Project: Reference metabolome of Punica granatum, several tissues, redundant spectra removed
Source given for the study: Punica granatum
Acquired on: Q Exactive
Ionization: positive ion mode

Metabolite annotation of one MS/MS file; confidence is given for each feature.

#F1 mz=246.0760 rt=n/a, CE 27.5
85.0291 : 1 [C4H5O2+ (C9H7NO2 lost)]
144.0809 : 1 [C10H10N+ (C3H2O4 lost)]
154.0652 : 2 [C11H8N+ (C2H4O4 lost)]
172.0755 : 3 [C11H10NO+ (C2H2O3 lost)]
182.0600 : 1 [C12H8NO+ (CH2O2 + H2O lost)]
186.0548 : 1 [C11H8NO2+ (C2H4O2 lost)]
200.0709 : 3 [C12H10NO2+ (CH2O2 lost)]
202.0860 : 2 [C12H12NO2+ (CO2 lost)]
228.0656 : 10 [C13H10NO3+ (H2O lost)]
246.0762 : 100 [C13H12NO4+ precursor]
Annotation?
Likely formula C13H11NO4 ([M+H]+, ion C13H12NO4+). Confidence 0.93.

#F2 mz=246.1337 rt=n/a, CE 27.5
67.0551 : 29 [C5H7+ (C6H13NO5 lost)]
71.0499 : 77 [C4H7O+ (C7H13NO4 lost)]
95.0497 : 30 [C6H7O+ (C5H13NO4 lost)]
112.0761 : 23 [C6H10NO+ (C5H10O4 lost)]
113.0601 : 57 [C6H9O2+ (C5H11NO3 lost)]
117.0550 : 12 [C5H9O3+ (C6H11NO2 lost)]
134.0813 : 100 [C5H12NO3+ (C6H8O2 lost)]
182.1177 : 15 [C10H16NO2+ (CH2O2 + H2O lost)]
228.1231 : 15 [C11H18NO4+ (H2O lost)]
246.1341 : 24 [C11H20NO5+ precursor]
What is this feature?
Likely formula C11H19NO5 ([M+H]+, ion C11H20NO5+). Confidence 0.96.
Structure candidates for C11H19NO5 [M+H]+, most likely first: CC(=CC(=O)NCCCC(O)C(=O)O)CCO (in silico): 0.16 | other: 0.84

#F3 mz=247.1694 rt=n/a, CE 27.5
105.0704 : 26 [C8H9+ (C8H14O2 lost)]
107.0860 : 23 [C8H11+ (C8H12O2 lost)]
119.0859 : 38 [C9H11+ (C7H12O2 lost)]
131.0857 : 27 [C10H11+ (C6H12O2 lost)]
133.1013 : 49 [C10H13+ (C6H10O2 lost)]
145.1013 : 35 [C11H13+ (C5H10O2 lost)]
159.1170 : 30 [C12H15+ (C4H8O2 lost)]
177.0912 : 31 [C11H13O2+ (C5H10 lost)]
201.1640 : 100 [C15H21+ (CH2O2 lost)]
247.1694 : 27 [C16H23O2+ precursor]
Which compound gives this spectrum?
Likely formula C16H22O2 ([M+H]+, ion C16H23O2+). Confidence 0.79.

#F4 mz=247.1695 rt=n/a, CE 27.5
105.0704 : 32 [C8H9+ (C8H14O2 lost)]
107.0860 : 29 [C8H11+ (C8H12O2 lost)]
119.0858 : 48 [C9H11+ (C7H12O2 lost)]
131.0858 : 34 [C10H11+ (C6H12O2 lost)]
133.1013 : 59 [C10H13+ (C6H10O2 lost)]
145.1013 : 41 [C11H13+ (C5H10O2 lost)]
159.1170 : 39 [C12H15+ (C4H8O2 lost)]
177.0911 : 42 [C11H13O2+ (C5H10 lost)]
201.1639 : 100 [C15H21+ (CH2O2 lost)]
247.1694 : 27 [C16H23O2+ precursor]
What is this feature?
Likely formula C16H22O2 ([M+H]+, ion C16H23O2+). Confidence 0.79.

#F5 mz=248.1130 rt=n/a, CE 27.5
55.0551 : 7 [C4H7+ (C6H11NO6 lost)]
72.0816 : 100 [C4H10N+ (C6H8O6 lost)]
85.0291 : 53 [C4H5O2+ (C6H13NO4 lost)]
118.0866 : 32 [C5H12NO2+ (C5H6O4 lost)]
131.0342 : 5 [C5H7O4+ (C5H11NO2 lost)]
202.1074 : 15 [C9H16NO4+ (CH2O2 lost)]
207.0294 : 4
Annotation?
Likely formula C10H17NO6 ([M+H]+, ion C10H18NO6+). Likely class: Carboxylic acids and derivatives. Confidence 0.98.

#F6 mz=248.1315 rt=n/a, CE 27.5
84.0814 : 100 [C5H10N+ (C6H12O3S lost)]
98.0968 : 5 [C6H12N+ (C5H10O3S lost)]
124.1123 : 20 [C8H14N+ (C3H8O3S lost)]
125.1156 : 5
126.1279 : 48 [C8H16N+ (C3H6O3S lost)]
142.1227 : 17 [C8H16NO+ (C3H6O2S lost)]
182.1175 : 8 [C10H16NO2+ (CH6OS lost)]
185.1411 : 5
230.1206 : 6 [C11H20NO2S+ (H2O lost)]
248.1316 : 52 [C11H22NO3S+ precursor]
What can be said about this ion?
Likely formula C11H21NO3S ([M+H]+, ion C11H22NO3S+). Confidence 0.91.

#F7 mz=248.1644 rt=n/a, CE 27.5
56.0504 : 5 [C3H6N+ (C12H16O2 lost)]
67.0551 : 6 [C5H7+ (C10H15NO2 lost)]
84.0814 : 100 [C5H10N+ (C10H12O2 lost)]
98.0969 : 5 [C6H12N+ (C9H10O2 lost)]
105.0340 : 7 [C7H5O+ (C8H17NO lost)]
126.1279 : 69 [C8H16N+ (C7H6O2 lost)]
248.1647 : 29 [C15H22NO2+ precursor]
Best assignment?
Likely formula C15H21NO2 ([M+H]+, ion C15H22NO2+). Likely class: Benzene and substituted derivatives. Confidence 0.98.
Structure candidates for C15H21NO2 [M+H]+, most likely first: CCC(OC(=O)c1ccccc1)C1CCCCN1 (in silico): 0.16 | other: 0.84

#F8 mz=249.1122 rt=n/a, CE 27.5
128.0622 : 8 [C10H8+•]
129.0700 : 19 [C10H9+ (C4H8O4 lost)]
131.0857 : 18 [C10H11+ (C4H6O4 lost)]
141.0699 : 9 [C11H9+ (C3H8O4 lost)]
157.0650 : 10 [C11H9O+ (C3H8O3 lost)]
159.0805 : 28 [C11H11O+ (C3H6O3 lost)]
187.0755 : 18 [C12H11O2+ (C2H6O2 lost)]
189.0912 : 8 [C12H13O2+ (C2H4O2 lost)]
204.0781 : 12 [C12H12O3+•]
249.1123 : 100 [C14H17O4+ precursor]
What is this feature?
Ion formula C14H17O4+; adduct and structure open. Confidence 1.00.

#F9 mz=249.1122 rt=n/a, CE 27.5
91.0549 : 21 [C7H7+ (C7H10O4 lost)]
128.0620 : 9 [C10H8+•]
129.0701 : 21 [C10H9+ (C4H8O4 lost)]
131.0857 : 16 [C10H11+ (C4H6O4 lost)]
144.0571 : 9 [C10H8O+•]
157.0651 : 9 [C11H9O+ (C3H8O3 lost)]
159.0806 : 24 [C11H11O+ (C3H6O3 lost)]
187.0755 : 17 [C12H11O2+ (C2H6O2 lost)]
204.0784 : 12 [C12H12O3+•]
249.1123 : 100 [C14H17O4+ precursor]
Best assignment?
Ion formula C14H17O4+; adduct and structure open. Confidence 1.00.

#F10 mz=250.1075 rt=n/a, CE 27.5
98.9847 : 9
124.1124 : 10
145.0889 : 14 [C10H11N+•]
172.0760 : 8 [C11H10NO+ (C2H6O3 lost)]
173.0838 : 37 [C11H11NO+•]
186.0915 : 100 [C12H12NO+ (CH2O2 + H2O lost)]
202.0864 : 29 [C12H12NO2+ (CH4O2 lost)]
214.0862 : 11 [C13H12NO2+ (2 H2O lost)]
232.0976 : 97 [C13H14NO3+ (H2O lost)]
250.1104 : 15 [C13H16NO4+ precursor]
What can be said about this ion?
Likely formula C13H15NO4 ([M+H]+, ion C13H16NO4+). Confidence 0.84.
Structure candidates for C13H15NO4 [M+H]+, most likely first: 2-methyl-6-(1,2,3-trihydroxypropyl)-1H-quinolin-4-one, Cc1cc(=O)c2cc(C(O)C(O)CO)ccc2[nH]1: 0.21 | 3-(1,2-dimethylindol-3-yl)-2,3-dihydroxypropanoic acid, Cc1c(C(O)C(O)C(=O)O)c2ccccc2n1C: 0.04 | 4-hydroxy-4-(1-methyl-2-oxo-3H-indol-5-yl)butanoic acid, CN1C(=O)Cc2cc(C(O)CCC(=O)O)ccc21: 0.04 | other: 0.71

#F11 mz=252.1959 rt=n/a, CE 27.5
67.0551 : 5 [C5H7+ (C10H19NO2 lost)]
79.0549 : 7 [C6H7+ (C9H19NO2 lost)]
81.0706 : 24 [C6H9+ (C9H17NO2 lost)]
84.0815 : 100 [C5H10N+ (C10H16O2 lost)]
98.9847 : 6
109.0652 : 12 [C7H9O+ (C8H17NO lost)]
126.1280 : 83 [C8H16N+ (C7H10O2 lost)]
144.1385 : 8 [C8H18NO+ (C7H8O lost)]
252.1959 : 46 [C15H26NO2+ precursor]
Identity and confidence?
Ion formula C15H26NO2+; adduct and structure open. Likely class: Piperidines. Confidence 0.99.

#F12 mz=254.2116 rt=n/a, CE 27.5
55.0551 : 6 [C4H7+ (C11H21NO2 lost)]
67.0550 : 6 [C5H7+ (C10H21NO2 lost)]
84.0815 : 100 [C5H10N+ (C10H18O2 lost)]
98.0970 : 4 [C6H12N+ (C9H16O2 lost)]
126.1280 : 81 [C8H16N+ (C7H12O2 lost)]
144.1383 : 6 [C8H18NO+ (C7H10O lost)]
254.2117 : 44 [C15H28NO2+ precursor]
What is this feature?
Ion formula C15H28NO2+; adduct and structure open. Confidence 0.98.

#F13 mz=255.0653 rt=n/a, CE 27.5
67.0187 : 2 [C4H3O+ (C11H8O3 lost)]
68.9979 : 2 [C3HO2+ (C12H10O2 lost)]
98.9848 : 1
103.0547 : 2 [C8H7+ (C7H4O4 lost)]
105.0340 : 1 [C7H5O+ (C8H6O3 lost)]
129.0338 : 1 [C9H5O+ (C6H6O3 lost)]
147.0442 : 1 [C9H7O2+ (C6H4O2 lost)]
153.0183 : 10 [C7H5O4+ (C8H6 lost)]
209.0598 : 1 [C14H9O2+ (CH2O2 lost)]
255.0652 : 100 [C15H11O4+ precursor]
Annotation?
Chrysin, C15H10O4, [M+H]+, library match (level 2). SMILES O=c1cc(-c2ccccc2)oc2cc(O)cc(O)c12 Stereochemistry is not determined. (Phenylpropanoids and polyketides / Flavonoids)

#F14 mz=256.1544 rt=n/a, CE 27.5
120.0811 : 19 [C8H10N+ (C5H12O4 lost)]
124.0397 : 5 [C6H6NO2+ (C7H16O2 lost)]
148.1122 : 24 [C10H14N+ (C3H8O4 lost)]
164.1073 : 11 [C10H14NO+ (C3H8O3 lost)]
165.1152 : 7
166.1228 : 11 [C10H16NO+ (C3H6O3 lost)]
178.1227 : 16 [C11H16NO+ (C2H6O3 lost)]
220.1334 : 7 [C13H18NO2+ (2 H2O lost)]
238.1439 : 89 [C13H20NO3+ (H2O lost)]
256.1544 : 100 [C13H22NO4+ precursor]
Which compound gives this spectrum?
Likely formula C13H21NO4 ([M+H]+, ion C13H22NO4+). Confidence 0.94.

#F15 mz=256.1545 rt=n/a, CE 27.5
98.0969 : 8 [C6H12N+ (C7H10O4 lost)]
120.0810 : 17 [C8H10N+ (C5H12O4 lost)]
148.1121 : 21 [C10H14N+ (C3H8O4 lost)]
164.1071 : 6 [C10H14NO+ (C3H8O3 lost)]
166.1228 : 8 [C10H16NO+ (C3H6O3 lost)]
178.1227 : 9 [C11H16NO+ (C2H6O3 lost)]
208.1332 : 6 [C12H18NO2+ (CH4O2 lost)]
220.1333 : 9 [C13H18NO2+ (2 H2O lost)]
238.1437 : 92 [C13H20NO3+ (H2O lost)]
256.1543 : 100 [C13H22NO4+ precursor]
Identity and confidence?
Likely formula C13H21NO4 ([M+H]+, ion C13H22NO4+). Confidence 0.94.

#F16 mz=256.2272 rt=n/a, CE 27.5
56.0503 : 4 [C3H6N+]
67.0551 : 7 [C5H7+ (C10H23NO2 lost)]
84.0814 : 100 [C5H10N+ (C10H20O2 lost)]
98.0970 : 4 [C6H12N+ (C9H18O2 lost)]
126.1279 : 76 [C8H16N+ (C7H14O2 lost)]
144.1384 : 8 [C8H18NO+ (C7H12O lost)]
256.2272 : 56 [C15H30NO2+ precursor]
Identity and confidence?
Likely formula C15H29NO2 ([M+H]+, ion C15H30NO2+). Confidence 0.99.

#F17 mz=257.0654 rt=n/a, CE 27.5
53.0395 : 4 [C4H5+]
57.0343 : 5 [C3H5O+]
69.0343 : 37 [C4H5O+ (C7H8O6 lost)]
81.0342 : 23 [C5H5O+ (C6H8O6 lost)]
85.0291 : 47 [C4H5O2+ (C7H8O5 lost)]
95.0133 : 100 [C5H3O2+ (C6H10O5 lost)]
97.0291 : 7 [C5H5O2+ (C6H8O5 lost)]
109.0289 : 14 [C6H5O2+ (C5H8O5 lost)]
113.0237 : 86 [C5H5O3+ (C6H8O4 lost)]
127.0393 : 16 [C6H7O3+ (C5H6O4 lost)]
Best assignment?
Ion formula C11H13O7+; adduct and structure open. Confidence 1.00.

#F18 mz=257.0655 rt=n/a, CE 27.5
69.0344 : 37 [C4H5O+ (C7H8O6 lost)]
81.0342 : 24 [C5H5O+ (C6H8O6 lost)]
85.0291 : 48 [C4H5O2+ (C7H8O5 lost)]
95.0134 : 100 [C5H3O2+ (C6H10O5 lost)]
97.0290 : 6 [C5H5O2+ (C6H8O5 lost)]
99.0447 : 4 [C5H7O2+ (C6H6O5 lost)]
109.0290 : 14 [C6H5O2+ (C5H8O5 lost)]
113.0238 : 81 [C5H5O3+ (C6H8O4 lost)]
127.0393 : 16 [C6H7O3+ (C5H6O4 lost)]
Annotation?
Ion formula C11H13O7+; adduct and structure open. Confidence 1.00.

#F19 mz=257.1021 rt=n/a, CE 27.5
57.0344 : 21 [C3H5O+]
75.0448 : 10 [C3H7O2+ (C9H10O4 lost)]
79.0549 : 25 [C6H7+ (C6H10O6 lost)]
95.0133 : 14 [C5H3O2+ (C7H14O4 lost)]
107.0496 : 43 [C7H7O+ (C5H10O5 lost)]
124.0521 : 50 [C7H8O2+•]
137.0234 : 22 [C7H5O3+ (C5H12O3 lost)]
151.0391 : 89 [C8H7O3+ (C4H10O3 lost)]
168.0419 : 32 [C8H8O4+•]
183.0654 : 100 [C9H11O4+ (C3H6O2 lost)]
Annotation?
Likely formula C12H16O6 ([M+H]+, ion C12H17O6+). Likely class: Benzene and substituted derivatives. Confidence 0.97.
Structure candidates for C12H16O6 [M+H]+, most likely first: methyl 4-(2,3-dihydroxypropoxy)-3-methoxybenzoate, COC(=O)c1ccc(OCC(O)CO)c(OC)c1: 0.13 | methyl 4-(1,3-dihydroxypropan-2-yloxy)-3-methoxybenzoate, COC(=O)c1ccc(OC(CO)CO)c(OC)c1: 0.08 | other: 0.79

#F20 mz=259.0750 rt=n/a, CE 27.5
56.9656 : 4
74.0066 : 8 [C2H4NS+ (C8H11NO4 lost)]
85.0292 : 4 [C4H5O2+ (C6H10N2O2S lost)]
100.0221 : 100 [C4H6NS+ (C6H9NO4 lost)]
118.0327 : 5 [C4H8NOS+ (C6H7NO3 lost)]
146.0271 : 99 [C5H8NO2S+ (C5H7NO2 lost)]
213.0695 : 25 [C9H13N2O2S+ (CH2O2 lost)]
259.0751 : 26 [C10H15N2O4S+ precursor]
Identity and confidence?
Ion formula C10H15N2O4S+; adduct and structure open. Likely class: Carboxylic acids and derivatives. Confidence 0.99.

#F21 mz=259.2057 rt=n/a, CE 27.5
69.0707 : 29 [C5H9+ (C13H18O lost)]
105.0703 : 22 [C8H9+ (C10H18O lost)]
119.0859 : 50 [C9H11+ (C9H16O lost)]
133.1014 : 32 [C10H13+ (C8H14O lost)]
145.1012 : 34 [C11H13+ (C7H14O lost)]
159.1172 : 31 [C12H15+ (C6H12O lost)]
161.1329 : 31 [C12H17+ (C6H10O lost)]
175.1483 : 78 [C13H19+ (C5H8O lost)]
201.1640 : 25 [C15H21+ (C3H6O lost)]
259.2058 : 100 [C18H27O+ precursor]
What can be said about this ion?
Ion formula C18H27O+; adduct and structure open. Likely class: Prenol lipids. Confidence 1.00.

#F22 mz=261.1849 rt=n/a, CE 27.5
93.0706 : 5 [C7H9+ (C10H16O2 lost)]
95.0862 : 5 [C7H11+ (C10H14O2 lost)]
107.0860 : 8 [C8H11+ (C9H14O2 lost)]
119.0858 : 12 [C9H11+ (C8H14O2 lost)]
131.0857 : 5 [C10H11+ (C7H14O2 lost)]
145.1013 : 15 [C11H13+ (C6H12O2 lost)]
159.1171 : 11 [C12H15+ (C5H10O2 lost)]
173.1327 : 6 [C13H17+ (C4H8O2 lost)]
215.1797 : 100 [C16H23+ (CH2O2 lost)]
261.1848 : 34 [C17H25O2+ precursor]
Best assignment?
Ion formula C17H25O2+; adduct and structure open. Confidence 1.00.

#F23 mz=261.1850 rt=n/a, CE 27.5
93.0705 : 11 [C7H9+ (C10H16O2 lost)]
95.0862 : 9 [C7H11+ (C10H14O2 lost)]
105.0704 : 11 [C8H9+ (C9H16O2 lost)]
107.0859 : 14 [C8H11+ (C9H14O2 lost)]
119.0859 : 16 [C9H11+ (C8H14O2 lost)]
121.1016 : 8 [C9H13+ (C8H12O2 lost)]
145.1012 : 17 [C11H13+ (C6H12O2 lost)]
159.1169 : 19 [C12H15+ (C5H10O2 lost)]
215.1796 : 100 [C16H23+ (CH2O2 lost)]
261.1876 : 21 [C17H25O2+ precursor]
What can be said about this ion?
Ion formula C17H25O2+; adduct and structure open. Confidence 1.00.

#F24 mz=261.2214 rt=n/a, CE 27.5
67.0551 : 33 [C5H7+ (C13H22O lost)]
79.0549 : 48 [C6H7+ (C12H22O lost)]
81.0706 : 43 [C6H9+ (C12H20O lost)]
93.0705 : 65 [C7H9+ (C11H20O lost)]
95.0861 : 34 [C7H11+ (C11H18O lost)]
107.0860 : 57 [C8H11+ (C10H18O lost)]
121.1014 : 49 [C9H13+ (C9H16O lost)]
135.1170 : 37 [C10H15+ (C8H14O lost)]
243.2109 : 50 [C18H27+ (H2O lost)]
261.2214 : 100 [C18H29O+ precursor]
Annotation?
Ion formula C18H29O+; adduct and structure open. Confidence 1.00.

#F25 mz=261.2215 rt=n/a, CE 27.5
67.0551 : 43 [C5H7+ (C13H22O lost)]
79.0549 : 56 [C6H7+ (C12H22O lost)]
81.0706 : 49 [C6H9+ (C12H20O lost)]
93.0705 : 80 [C7H9+ (C11H20O lost)]
95.0861 : 40 [C7H11+ (C11H18O lost)]
107.0860 : 51 [C8H11+ (C10H18O lost)]
121.1015 : 45 [C9H13+ (C9H16O lost)]
135.1170 : 36 [C10H15+ (C8H14O lost)]
243.2110 : 32 [C18H27+ (H2O lost)]
261.2215 : 100 [C18H29O+ precursor]
Annotation?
Ion formula C18H29O+; adduct and structure open. Confidence 1.00.

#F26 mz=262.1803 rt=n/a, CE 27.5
56.0504 : 4 [C3H6N+]
67.0551 : 6 [C5H7+ (C11H17NO2 lost)]
70.0659 : 6 [C4H8N+ (C12H16O2 lost)]
84.0815 : 100 [C5H10N+ (C11H14O2 lost)]
91.0548 : 9 [C7H7+ (C9H17NO2 lost)]
98.0969 : 4 [C6H12N+ (C10H12O2 lost)]
126.1280 : 78 [C8H16N+ (C8H8O2 lost)]
132.1020 : 5 [C6H14NO2+ (C10H10 lost)]
150.1129 : 4
262.1804 : 50 [C16H24NO2+ precursor]
Best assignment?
Likely formula C16H23NO2 ([M+H]+, ion C16H24NO2+). Confidence 0.98.

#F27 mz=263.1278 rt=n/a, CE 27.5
105.0703 : 16 [C8H9+ (C7H10O4 lost)]
135.0806 : 100 [C9H11O+ (C6H8O3 lost)]
187.1118 : 26 [C13H15O+ (C2H4O3 lost)]
199.1117 : 20 [C14H15O+ (CH2O2 + H2O lost)]
203.1069 : 33 [C13H15O2+ (C2H4O2 lost)]
215.1071 : 20 [C14H15O2+ (CH4O2 lost)]
217.1226 : 20 [C14H17O2+ (CH2O2 lost)]
227.1066 : 16 [C15H15O2+ (2 H2O lost)]
233.1170 : 17 [C14H17O3+ (CH2O lost)]
245.1173 : 52 [C15H17O3+ (H2O lost)]
Annotation?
Ion formula C15H19O4+; adduct and structure open. Confidence 1.00.

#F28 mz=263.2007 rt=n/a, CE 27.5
67.0551 : 25 [C5H7+ (C12H20O2 lost)]
93.0705 : 25 [C7H9+ (C10H18O2 lost)]
95.0861 : 100 [C7H11+ (C10H16O2 lost)]
104.9928 : 21
107.0860 : 25 [C8H11+ (C9H16O2 lost)]
121.1014 : 17 [C9H13+ (C8H14O2 lost)]
133.1013 : 20 [C10H13+ (C7H14O2 lost)]
227.1797 : 26 [C17H23+ (2 H2O lost)]
245.1900 : 38 [C17H25O+ (H2O lost)]
263.2002 : 46 [C17H27O2+ precursor]
Best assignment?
Ion formula C17H27O2+; adduct and structure open. Confidence 1.00.

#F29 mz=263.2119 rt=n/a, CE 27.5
81.0704 : 1 [C6H9+ (C10H18N2O lost)]
123.0918 : 2 [C7H11N2+ (C9H16O lost)]
163.1232 : 5 [C10H15N2+ (C6H12O lost)]
164.1310 : 16 [C10H16N2+•]
173.0643 : 1
182.0698 : 5
203.1555 : 2 [C13H19N2+ (C3H8O lost)]
219.1853 : 4 [C14H23N2+ (C2H4O lost)]
245.2012 : 5 [C16H25N2+ (H2O lost)]
263.2119 : 100 [C16H27N2O+ precursor]
Best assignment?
Ion formula C16H27N2O+; adduct and structure open. Confidence 0.97.

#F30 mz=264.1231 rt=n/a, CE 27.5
146.0966 : 16 [C10H12N+ (C4H6O4 lost)]
160.1121 : 10 [C11H14N+ (C3H4O4 lost)]
174.0915 : 28 [C11H12NO+ (C3H6O3 lost)]
187.0993 : 12 [C12H13NO+•]
188.0707 : 13 [C11H10NO2+ (C3H8O2 lost)]
200.1071 : 12 [C13H14NO+ (CH2O2 + H2O lost)]
202.1228 : 76 [C13H16NO+ (CH2O3 lost)]
216.1021 : 100 [C13H14NO2+ (CH4O2 lost)]
246.1127 : 95 [C14H16NO3+ (H2O lost)]
264.1226 : 20 [C14H18NO4+ precursor]
Which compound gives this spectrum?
Likely formula C14H17NO4 ([M+H]+, ion C14H18NO4+). Confidence 0.98.

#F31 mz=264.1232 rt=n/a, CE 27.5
146.0966 : 14 [C10H12N+ (C4H6O4 lost)]
160.1123 : 11 [C11H14N+ (C3H4O4 lost)]
174.0916 : 26 [C11H12NO+ (C3H6O3 lost)]
187.0993 : 12 [C12H13NO+•]
188.0708 : 14 [C11H10NO2+ (C3H8O2 lost)]
200.1073 : 12 [C13H14NO+ (CH2O2 + H2O lost)]
202.1228 : 77 [C13H16NO+ (CH2O3 lost)]
216.1021 : 100 [C13H14NO2+ (CH4O2 lost)]
246.1127 : 95 [C14H16NO3+ (H2O lost)]
264.1231 : 14 [C14H18NO4+ precursor]
Best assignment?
Likely formula C14H17NO4 ([M+H]+, ion C14H18NO4+). Confidence 0.98.

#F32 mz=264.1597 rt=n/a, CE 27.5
67.0551 : 4 [C5H7+ (C10H15NO3 lost)]
84.0815 : 63 [C5H10N+ (C10H12O3 lost)]
121.0287 : 6 [C7H5O2+ (C8H17NO lost)]
126.1280 : 53 [C8H16N+ (C7H6O3 lost)]
144.1384 : 100 [C8H18NO+ (C7H4O2 lost)]
264.1594 : 19 [C15H22NO3+ precursor]
Which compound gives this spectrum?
Likely formula C15H21NO3 ([M+H]+, ion C15H22NO3+). Likely class: Benzene and substituted derivatives. Confidence 0.98.
Structure candidates for C15H21NO3 [M+H]+, most likely first: CCC(OC(=O)c1ccccc1O)C1CCCCN1 (in silico): 0.14 | CC(CC1CCCCN1)OC(=O)c1ccccc1O (in silico): 0.04 | other: 0.82

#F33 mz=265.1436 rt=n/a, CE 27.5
91.0548 : 58 [C7H7+ (C8H14O4 lost)]
105.0703 : 72 [C8H9+ (C7H12O4 lost)]
119.0858 : 100 [C9H11+ (C6H10O4 lost)]
124.1124 : 51
135.0805 : 86 [C9H11O+ (C6H10O3 lost)]
147.0806 : 50 [C10H11O+ (C5H10O3 lost)]
175.0757 : 86 [C11H11O2+ (C4H10O2 lost)]
177.0545 : 64 [C10H9O3+ (C5H12O lost)]
247.1329 : 56 [C15H19O3+ (H2O lost)]
265.1458 : 54 [C15H21O4+ precursor]
Annotation?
Ion formula C15H21O4+; adduct and structure open. Confidence 1.00.

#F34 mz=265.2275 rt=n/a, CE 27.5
101.0087 : 5
104.9928 : 5
119.0192 : 6
124.1123 : 54 [C8H14N+ (C8H15NO lost)]
125.0965 : 6 [C8H13O+ (C8H16N2 lost)]
150.1280 : 5 [C10H16N+ (C6H13NO lost)]
218.9445 : 7
241.9601 : 7
247.2168 : 6 [C16H27N2+ (H2O lost)]
265.2275 : 100 [C16H29N2O+ precursor]
Which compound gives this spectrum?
Ion formula C16H29N2O+; adduct and structure open. Confidence 0.99.

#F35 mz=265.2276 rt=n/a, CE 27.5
58.0661 : 7 [C3H8N+]
72.0816 : 4 [C4H10N+ (C12H19NO lost)]
98.9760 : 3
110.0969 : 5 [C7H12N+ (C9H17NO lost)]
116.1075 : 4 [C6H14NO+ (C10H15N lost)]
124.1124 : 47 [C8H14N+ (C8H15NO lost)]
150.1279 : 8 [C10H16N+ (C6H13NO lost)]
168.1385 : 13 [C10H18NO+ (C6H11N lost)]
247.2170 : 8 [C16H27N2+ (H2O lost)]
265.2276 : 100 [C16H29N2O+ precursor]
Identity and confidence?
Ion formula C16H29N2O+; adduct and structure open. Confidence 0.99.

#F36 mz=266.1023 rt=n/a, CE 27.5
67.0551 : 18 [C5H7+ (C8H9NO5 lost)]
69.0343 : 16 [C4H5O+ (C9H11NO4 lost)]
81.0342 : 12 [C5H5O+ (C8H11NO4 lost)]
97.0290 : 27 [C5H5O2+ (C8H11NO3 lost)]
140.0707 : 13 [C7H10NO2+ (C6H6O3 lost)]
150.0915 : 18 [C9H12NO+ (C4H4O4 lost)]
152.0707 : 36 [C8H10NO2+ (C5H6O3 lost)]
178.0864 : 61 [C10H12NO2+ (C3H4O3 lost)]
206.0813 : 100 [C11H12NO3+ (C2H4O2 lost)]
248.0919 : 14 [C13H14NO4+ (H2O lost)]
Which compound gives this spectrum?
Ion formula C13H16NO5+; adduct and structure open. Confidence 0.99.

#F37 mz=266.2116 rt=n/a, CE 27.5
56.0504 : 5 [C3H6N+]
67.0551 : 8 [C5H7+ (C11H21NO2 lost)]
81.0342 : 13 [C5H5O+ (C11H23NO lost)]
84.0814 : 100 [C5H10N+ (C11H18O2 lost)]
95.0861 : 12 [C7H11+ (C9H17NO2 lost)]
123.0807 : 10 [C8H11O+ (C8H17NO lost)]
126.1280 : 83 [C8H16N+ (C8H12O2 lost)]
144.1382 : 10 [C8H18NO+ (C8H10O lost)]
147.0439 : 4
266.2098 : 43 [C16H28NO2+ precursor]
Best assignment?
Likely formula C16H27NO2 ([M+H]+, ion C16H28NO2+). Confidence 0.96.

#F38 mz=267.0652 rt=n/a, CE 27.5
81.0342 : 4
153.0700 : 10 [C12H9+ (C4H2O4 lost)]
179.0489 : 2
181.0648 : 5 [C13H9O+ (C3H2O3 lost)]
197.0598 : 5 [C13H9O2+ (C3H2O2 lost)]
209.0598 : 55 [C14H9O2+ (C2H2O2 lost)]
211.0756 : 4 [C14H11O2+ (C2O2 lost)]
225.0552 : 4 [C14H9O3+ (C2H2O lost)]
237.0547 : 19 [C15H9O3+ (CH2O lost)]
267.0652 : 100 [C16H11O4+ precursor]
Annotation?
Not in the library, but it fragments like Pseudobaptigenin (O=c1c(-c2ccc3c(c2)OCO3)coc2cc(O)ccc12) offset by -15.9949 = -O. Likely C16H10O4, observed as [M+H]+. The link is tentative.
